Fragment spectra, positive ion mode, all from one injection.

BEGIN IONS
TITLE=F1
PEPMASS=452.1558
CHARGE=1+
121.0650 73 C8H9O+
122.0601 12 C7H8NO+
126.0551 9 C6H8NO2+
148.0756 7 C9H10NO+
150.0913 5 C9H12NO+
153.0182 19
246.1124 46 C14H16NO3+
264.1240 10 C14H18NO4+ (C7H8O6 lost)
282.1334 29 C14H20NO5+ (C7H6O5 lost)
416.1339 53 C21H22NO8+ (2 H2O lost)
434.1447 100 C21H24NO9+ (H2O lost)
452.1542 15 precursor
END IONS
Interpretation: Level 4: C21H25NO10 | [M+H]+. It comes off at 193 s.

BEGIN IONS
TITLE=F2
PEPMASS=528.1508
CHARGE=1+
121.0656 4 C8H9O+
139.0388 4 C7H7O3+
153.0188 8
163.0398 6 C9H7O3+
179.0706 5 C10H11O3+
185.0456 7 C8H9O5+
191.0701 9 C11H11O3+
196.0965 8
203.0712 6 C12H11O3+
205.0483 4
208.0967 100 C11H14NO3+
220.0968 7 C12H14NO3+
340.1182 13 C19H18NO5+ (C7H8O6 lost)
341.1017 17 C19H17O6+ (C7H9NO5 lost)
358.1288 28 C19H20NO6+ (C7H6O5 lost)
376.1377 5
528.1495 29 precursor
END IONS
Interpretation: Ion C26H26NO11+, likely [M+H]+ of C26H25NO11; structure open. Class: Flavonoids. Confidence 0.99. It comes off at 117 s.
Possible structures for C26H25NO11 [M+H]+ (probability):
- O=C(OC1Cc2c(O)cc(O)c(C3CCCN3)c2OC1c1cc(O)c(O)c(O)c1)c1cc(O)c(O)c(O)c1 (in silico) (0.15)
- something else (0.85)

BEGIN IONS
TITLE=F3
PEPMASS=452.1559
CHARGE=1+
121.0650 76 C8H9O+
122.0603 11 C7H8NO+
126.0550 9 C6H8NO2+
148.0758 6 C9H10NO+
150.0909 4 C9H12NO+
153.0182 21
246.1125 43 C14H16NO3+
264.1225 12
282.1334 31 C14H20NO5+ (C7H6O5 lost)
416.1339 48 C21H22NO8+ (2 H2O lost)
434.1446 100 C21H24NO9+ (H2O lost)
452.1537 12 precursor
END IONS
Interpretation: Formula C21H25NO10 ([M+H]+), rings plus double bonds: 10. No structure assigned. It comes off at 194 s.

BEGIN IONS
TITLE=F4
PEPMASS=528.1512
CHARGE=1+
131.1295 4
139.0389 5 C7H7O3+
153.0185 4
179.0707 9 C10H11O3+
191.0701 8 C11H11O3+
196.0965 7
203.0702 4 C12H11O3+
205.0494 5 C11H9O4+
208.0969 100 C11H14NO3+
220.0972 6 C12H14NO3+
323.0923 5 C19H15O5+
340.1178 10 C19H18NO5+ (C7H8O6 lost)
341.1016 19
358.1295 25 C19H20NO6+ (C7H6O5 lost)
528.1491 23 precursor
END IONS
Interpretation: Ion C26H26NO11+, likely [M+H]+ of C26H25NO11; structure open. Class: Flavonoids. Confidence 0.99. It comes off at 211 s.
Possible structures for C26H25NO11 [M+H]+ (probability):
- O=C(OC1Cc2c(O)cc(O)c(C3CCCN3)c2OC1c1cc(O)c(O)c(O)c1)c1cc(O)c(O)c(O)c1 (in silico) (0.15)
- something else (0.85)

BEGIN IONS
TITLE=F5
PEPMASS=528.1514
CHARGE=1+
58.0475 5
82.9205 6
93.9666 5
121.0648 18 C8H9O+
153.0180 8
179.0701 7 C10H11O3+
191.0693 8
205.0487 7
208.0967 100 C11H14NO3+
336.4172 17
340.1169 13 C16H20O8+•
341.1010 21
358.1275 32
380.0899 7
425.8636 8
528.1532 21 precursor
END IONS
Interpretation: Ion C26H26NO11+, likely [M+H]+ of C26H25NO11; structure open. Class: Flavonoids. Confidence 0.94. It comes off at 211 s.
Possible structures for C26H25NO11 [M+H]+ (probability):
- O=C(OC1Cc2c(O)cc(O)c(C3CCCN3)c2OC1c1cc(O)c(O)c(O)c1)c1cc(O)c(O)c(O)c1 (in silico) (0.15)
- something else (0.85)

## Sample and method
Sample origin: Mimosa
MS platform: Orbitrap Fusion
Sample: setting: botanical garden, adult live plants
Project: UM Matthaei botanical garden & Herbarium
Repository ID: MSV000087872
